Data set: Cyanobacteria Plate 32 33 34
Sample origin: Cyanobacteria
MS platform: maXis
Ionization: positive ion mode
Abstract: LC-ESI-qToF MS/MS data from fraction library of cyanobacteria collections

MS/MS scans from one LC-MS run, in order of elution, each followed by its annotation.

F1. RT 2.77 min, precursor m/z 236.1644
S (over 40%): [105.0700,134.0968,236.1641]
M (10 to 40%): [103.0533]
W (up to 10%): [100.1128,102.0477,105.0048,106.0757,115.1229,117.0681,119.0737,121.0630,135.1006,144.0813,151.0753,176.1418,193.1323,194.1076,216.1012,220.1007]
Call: Likely formula C14H21NO2 ([M+H]+, ion C14H22NO2+). Estimated probability 0.95.
Candidates for C14H21NO2 [M+H]+, with the chance of each: 4-methyl-2-(2-phenylethylamino)pentanoic acid, CC(C)CC(NCCc1ccccc1)C(=O)O, p=45%; 3-methyl-2-(2-phenylethylamino)pentanoic acid, CCC(C)C(NCCc1ccccc1)C(=O)O, p=9%; other, p=46%
Fragment ions: 103.0533 C8H7+; 105.0700 C8H9+; 134.0968 C9H12N+; 236.1641 C14H22NO2+ (precursor)

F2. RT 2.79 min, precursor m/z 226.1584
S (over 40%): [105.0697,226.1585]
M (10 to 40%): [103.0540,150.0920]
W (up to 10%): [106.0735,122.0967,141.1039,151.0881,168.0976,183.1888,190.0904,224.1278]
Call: The ion is C16H20N+. Estimated probability 0.95.
Fragment ions: 103.0540 C8H7+; 105.0697 C8H9+; 122.0967 C8H12N+; 226.1585 C16H20N+ (precursor)

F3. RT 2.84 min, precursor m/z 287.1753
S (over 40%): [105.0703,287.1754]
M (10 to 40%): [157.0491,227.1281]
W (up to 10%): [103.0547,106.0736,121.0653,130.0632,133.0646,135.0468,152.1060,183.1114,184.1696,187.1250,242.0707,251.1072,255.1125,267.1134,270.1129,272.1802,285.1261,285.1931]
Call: Likely formula C17H22N2O2 ([M+H]+, ion C17H23N2O2+). Estimated probability 0.95.
Fragment ions: 103.0547 C8H7+; 105.0703 C8H9+; 121.0653 C8H9O+; 133.0646 C9H9O+; 152.1060 C9H14NO+; 287.1754 C17H23N2O2+ (precursor)

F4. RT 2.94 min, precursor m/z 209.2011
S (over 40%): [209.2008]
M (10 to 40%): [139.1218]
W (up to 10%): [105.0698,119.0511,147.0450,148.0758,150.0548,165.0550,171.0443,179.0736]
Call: The ion is C13H25N2+. Estimated probability 0.99.
Fragment ions: 105.0698 C8H9+; 139.1218 C8H15N2+ loss of C5H10; 209.2008 C13H25N2+ (precursor)

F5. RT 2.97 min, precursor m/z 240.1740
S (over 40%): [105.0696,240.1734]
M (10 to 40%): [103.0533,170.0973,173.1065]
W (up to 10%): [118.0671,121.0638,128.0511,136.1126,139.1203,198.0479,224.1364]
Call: Likely formula C17H21N ([M+H]+, ion C17H22N+). Estimated probability 0.95.
Candidates for C17H21N [M+H]+, with the chance of each: Demelverine, CN(CCc1ccccc1)CCc1ccccc1, p=20%; other, p=80%
Fragment ions: 103.0533 C8H7+; 105.0696 C8H9+; 136.1126 C9H14N+; 170.0973 C12H12N+ loss of C5H10; 240.1734 C17H22N+ (precursor)

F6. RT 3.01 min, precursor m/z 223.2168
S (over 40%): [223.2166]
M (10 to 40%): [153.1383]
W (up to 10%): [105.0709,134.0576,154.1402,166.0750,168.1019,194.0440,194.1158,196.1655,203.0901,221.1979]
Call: Likely formula C14H26N2 ([M+H]+, ion C14H27N2+). Estimated probability 0.95.
Fragment ions: 105.0709 C8H9+; 153.1383 C9H17N2+ loss of C5H10; 223.2166 C14H27N2+ (precursor)

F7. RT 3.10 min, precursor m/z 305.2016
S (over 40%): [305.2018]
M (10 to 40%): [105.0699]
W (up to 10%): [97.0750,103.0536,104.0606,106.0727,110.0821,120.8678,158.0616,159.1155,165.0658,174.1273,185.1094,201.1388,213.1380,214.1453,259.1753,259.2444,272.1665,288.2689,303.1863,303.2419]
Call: The ion is C21H25N2+. Estimated probability 1.00.
Fragment ions: 103.0536 C8H7+; 105.0699 C8H9+; 201.1388 C13H17N2+; 305.2018 C21H25N2+ (precursor)

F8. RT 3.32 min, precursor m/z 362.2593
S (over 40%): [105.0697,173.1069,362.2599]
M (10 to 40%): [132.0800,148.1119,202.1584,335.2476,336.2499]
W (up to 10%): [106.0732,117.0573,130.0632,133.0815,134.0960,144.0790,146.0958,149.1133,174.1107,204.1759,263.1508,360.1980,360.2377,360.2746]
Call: The ion is C24H32N3+. Estimated probability 0.99.
Fragment ions: 105.0697 C8H9+; 132.0800 C9H10N+; 134.0960 C9H12N+; 146.0958 C10H12N+; 148.1119 C10H14N+; 173.1069 C11H13N2+; 202.1584 C14H20N+; 335.2476 C23H31N2+ loss of HCN; 362.2599 C24H32N3+ (precursor)

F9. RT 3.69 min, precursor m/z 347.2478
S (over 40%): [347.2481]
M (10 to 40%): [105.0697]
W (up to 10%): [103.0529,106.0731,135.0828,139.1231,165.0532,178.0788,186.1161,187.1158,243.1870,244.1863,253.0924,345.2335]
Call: The ion is C24H31N2+. Estimated probability 0.98.
Candidates, with the chance of each: 4,5-dimethyl-1,3-bis(2-phenylethyl)-2-propylimidazol-1-ium, CCCc1n(CCc2ccccc2)c(C)c(C)[n+]1CCc1ccccc1 as [M]+, p=12%; CC(N=CC1CCC(C=NC(C)c2ccccc2)CC1)c1ccccc1 as [M+H]+ (in silico), p=3%; other, p=85%
Fragment ions: 105.0697 C8H9+; 139.1231 C8H15N2+; 243.1870 C16H23N2+; 347.2481 C24H31N2+ (precursor)

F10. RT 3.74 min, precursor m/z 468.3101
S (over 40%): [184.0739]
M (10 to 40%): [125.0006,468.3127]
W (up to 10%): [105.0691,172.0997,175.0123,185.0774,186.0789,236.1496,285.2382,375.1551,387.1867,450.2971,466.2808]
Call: The ion is C22H47NO7P+. Class: Glycerophospholipids. Estimated probability 1.00.
Fragment ions: 105.0691 C8H9+; 125.0006 C2H6O4P+; 184.0739 C5H15NO4P+; 468.3127 C22H47NO7P+ (precursor)

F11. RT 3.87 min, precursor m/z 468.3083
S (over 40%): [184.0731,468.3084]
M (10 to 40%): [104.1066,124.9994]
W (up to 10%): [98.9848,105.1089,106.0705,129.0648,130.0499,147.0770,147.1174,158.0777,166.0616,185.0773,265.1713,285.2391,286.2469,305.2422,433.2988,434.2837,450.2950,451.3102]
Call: [M+H]+ of LPC 14:0, C22H46NO7P (rule-based lipid annotation).
Fragment ions: 104.1066 C5H14NO+; 124.9994 C2H6O4P+; 166.0616 C5H13NO3P+; 184.0731 C5H15NO4P+; 450.2950 C22H45NO6P+ loss of H2O; 468.3084 C22H47NO7P+ (precursor)

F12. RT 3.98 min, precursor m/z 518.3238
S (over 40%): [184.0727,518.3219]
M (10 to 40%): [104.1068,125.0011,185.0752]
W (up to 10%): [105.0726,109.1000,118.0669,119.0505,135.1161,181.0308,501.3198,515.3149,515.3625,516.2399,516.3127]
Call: Lipid: LPC 18:3 (C26H48NO7P, [M+H]+).
Fragment ions: 104.1068 C5H14NO+; 135.1161 C10H15+; 184.0727 C5H15NO4P+; 518.3219 C26H49NO7P+ (precursor)

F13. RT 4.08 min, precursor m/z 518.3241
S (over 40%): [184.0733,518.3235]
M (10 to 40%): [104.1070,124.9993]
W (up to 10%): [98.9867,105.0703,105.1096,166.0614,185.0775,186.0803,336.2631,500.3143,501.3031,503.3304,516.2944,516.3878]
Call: LPC 18:3, C26H48NO7P, [M+H]+; lysophosphatidylcholine by its class-specific fragments.
Fragment ions: 104.1070 C5H14NO+; 105.0703 C8H9+; 124.9993 C2H6O4P+; 184.0733 C5H15NO4P+; 500.3143 C26H47NO6P+ loss of H2O; 518.3235 C26H49NO7P+ (precursor)

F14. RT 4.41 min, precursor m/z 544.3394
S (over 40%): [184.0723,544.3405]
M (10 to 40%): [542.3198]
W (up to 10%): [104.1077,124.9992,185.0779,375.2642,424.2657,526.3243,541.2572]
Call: [M+H]+ of LPC 20:4, C28H50NO7P (rule-based lipid annotation).
Fragment ions: 104.1077 C5H14NO+; 124.9992 C2H6O4P+; 184.0723 C5H15NO4P+; 375.2642 C20H40O4P+; 544.3405 C28H51NO7P+ (precursor)

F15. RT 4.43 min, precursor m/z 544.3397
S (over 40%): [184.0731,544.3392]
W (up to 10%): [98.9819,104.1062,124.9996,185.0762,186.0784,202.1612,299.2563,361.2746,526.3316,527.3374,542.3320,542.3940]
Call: [M+H]+ of LPC 20:4, C28H50NO7P (rule-based lipid annotation). Double-bond position and branching are not determined.
Fragment ions: 104.1062 C5H14NO+; 124.9996 C2H6O4P+; 184.0731 C5H15NO4P+; 526.3316 C28H49NO6P+ loss of H2O

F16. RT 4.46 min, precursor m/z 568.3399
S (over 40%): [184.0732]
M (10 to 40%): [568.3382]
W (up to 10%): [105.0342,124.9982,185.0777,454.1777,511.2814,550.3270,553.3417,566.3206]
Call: The ion is C30H51NO7P+. Estimated probability 0.99.
Fragment ions: 184.0732 C5H15NO4P+; 511.2814 C27H44O7P+ loss of C3H7N; 568.3382 C30H51NO7P+ (precursor)

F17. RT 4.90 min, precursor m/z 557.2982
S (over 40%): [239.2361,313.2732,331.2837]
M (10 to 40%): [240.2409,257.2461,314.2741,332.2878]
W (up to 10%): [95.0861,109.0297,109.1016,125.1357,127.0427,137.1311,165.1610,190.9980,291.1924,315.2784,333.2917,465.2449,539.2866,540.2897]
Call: Likely formula C25H48O11S ([M+H]+, ion C25H49O11S+). Estimated probability 0.99.
Fragment ions: 95.0861 C7H11+; 109.1016 C8H13+; 239.2361 C16H31O+; 257.2461 C16H33O2+; 313.2732 C19H37O3+; 331.2837 C19H39O4+; 539.2866 C25H47O10S+ loss of H2O

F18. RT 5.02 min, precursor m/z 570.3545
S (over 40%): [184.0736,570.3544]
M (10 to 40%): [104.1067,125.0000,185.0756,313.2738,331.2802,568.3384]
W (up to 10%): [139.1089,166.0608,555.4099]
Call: [M+H]+ of LPC 22:5, C30H52NO7P (rule-based lipid annotation).
Fragment ions: 104.1067 C5H14NO+; 125.0000 C2H6O4P+; 184.0736 C5H15NO4P+; 313.2738 C19H37O3+; 570.3544 C30H53NO7P+ (precursor)

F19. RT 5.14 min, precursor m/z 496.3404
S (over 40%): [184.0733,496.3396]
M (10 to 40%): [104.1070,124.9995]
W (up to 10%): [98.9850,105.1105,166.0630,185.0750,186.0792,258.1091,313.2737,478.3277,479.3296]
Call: lysophosphatidylcholine; LPC 16:0; C24H50NO7P; [M+H]+.
Fragment ions: 104.1070 C5H14NO+; 124.9995 C2H6O4P+; 184.0733 C5H15NO4P+; 313.2737 C19H37O3+; 478.3277 C24H49NO6P+ loss of H2O; 496.3396 C24H51NO7P+ (precursor)

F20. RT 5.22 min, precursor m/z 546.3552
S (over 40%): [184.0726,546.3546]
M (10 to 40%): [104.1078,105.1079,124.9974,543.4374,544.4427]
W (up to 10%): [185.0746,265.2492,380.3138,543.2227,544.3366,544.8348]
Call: lysophosphatidylcholine; LPC 20:3; C28H52NO7P; [M+H]+.
Fragment ions: 104.1078 C5H14NO+; 184.0726 C5H15NO4P+; 380.3138 C23H42NO3+; 546.3546 C28H53NO7P+ (precursor)

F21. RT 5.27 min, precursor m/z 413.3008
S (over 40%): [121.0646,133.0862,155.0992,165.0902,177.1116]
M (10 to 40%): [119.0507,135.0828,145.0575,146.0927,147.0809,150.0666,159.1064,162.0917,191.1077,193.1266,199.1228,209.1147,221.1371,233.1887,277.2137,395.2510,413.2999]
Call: The ion is C22H41N2O5+. This ion alone may not settle the call. Estimated probability 0.94.
Fragment ions: 121.0646 C8H9O+; 147.0809 C10H11O+; 150.0666 C9H10O2+•; 162.0917 C10H12NO+; 165.0902 C10H13O2+; 191.1077 C12H15O2+; 199.1228 C13H15N2+; 233.1887 C16H25O+; 277.2137 C13H29N2O4+; 413.2999 C22H41N2O5+ (precursor)

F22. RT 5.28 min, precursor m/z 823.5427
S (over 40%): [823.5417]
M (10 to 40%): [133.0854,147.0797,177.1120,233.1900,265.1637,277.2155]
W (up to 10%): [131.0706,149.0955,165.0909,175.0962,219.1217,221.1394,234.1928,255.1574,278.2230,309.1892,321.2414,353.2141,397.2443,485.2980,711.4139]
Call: Likely formula C42H78O15 ([M+H]+, ion C42H79O15+). Estimated probability 0.91.
Candidates for C42H78O15 [M+H]+, with the chance of each: Triton X-100.14, CC(C)(C)CC(C)(C)c1ccc(OCCOCCOCCOCCOCCOCCOCCOCCOCCOCCOCCOCCOCCOCCO)cc1, p=18%; CCCCCCCCc1ccc(OCCOCCOCCOCCOCCOCCOCCOCCOCCOCCOCCOCCOCCOCCO)cc1, p=8%; other, p=74%
Fragment ions: 131.0706 C6H11O3+; 133.0854 C6H13O3+; 147.0797 C10H11O+; 149.0955 C10H13O+; 165.0909 C10H13O2+; 175.0962 C8H15O4+; 219.1217 C10H19O5+; 221.1394 C10H21O5+; 233.1900 C16H25O+; 255.1574 C14H23O4+; 265.1637 C12H25O6+; 277.2155 C18H29O2+; 278.2230 C18H30O2+•; 309.1892 C14H29O7+; 321.2414 C20H33O3+; 397.2443 C18H37O9+; 485.2980 C22H45O11+; 711.4139 C34H63O15+; 823.5417 C42H79O15+ (precursor)

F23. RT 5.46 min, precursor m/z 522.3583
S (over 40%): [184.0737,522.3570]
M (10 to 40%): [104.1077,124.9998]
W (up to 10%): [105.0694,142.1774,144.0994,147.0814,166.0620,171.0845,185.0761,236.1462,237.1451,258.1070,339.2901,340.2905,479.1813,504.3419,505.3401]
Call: LPC 18:1, C26H52NO7P, [M+H]+; lysophosphatidylcholine by its class-specific fragments.
Fragment ions: 104.1077 C5H14NO+; 124.9998 C2H6O4P+; 184.0737 C5H15NO4P+; 504.3419 C26H51NO6P+ loss of H2O; 522.3570 C26H53NO7P+ (precursor)

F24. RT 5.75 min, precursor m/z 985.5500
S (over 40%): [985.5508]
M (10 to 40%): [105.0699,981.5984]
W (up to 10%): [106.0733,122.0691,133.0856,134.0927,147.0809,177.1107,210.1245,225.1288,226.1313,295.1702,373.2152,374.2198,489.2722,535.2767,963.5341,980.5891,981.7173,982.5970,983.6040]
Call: Not annotated.

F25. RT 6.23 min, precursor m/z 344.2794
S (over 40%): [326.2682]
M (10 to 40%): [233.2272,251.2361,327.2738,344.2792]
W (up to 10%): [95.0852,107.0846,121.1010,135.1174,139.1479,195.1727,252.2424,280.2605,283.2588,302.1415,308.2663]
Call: The ion is C19H38NO4+. Class: Carboxylic acids and derivatives. Estimated probability 1.00.
Fragment ions: 95.0852 C7H11+; 107.0846 C8H11+; 121.1010 C9H13+; 135.1174 C10H15+; 139.1479 C10H19+; 233.2272 C17H29+; 251.2361 C17H31O+ loss of C2H7NO3; 326.2682 C19H36NO3+ loss of H2O; 344.2792 C19H38NO4+ (precursor)
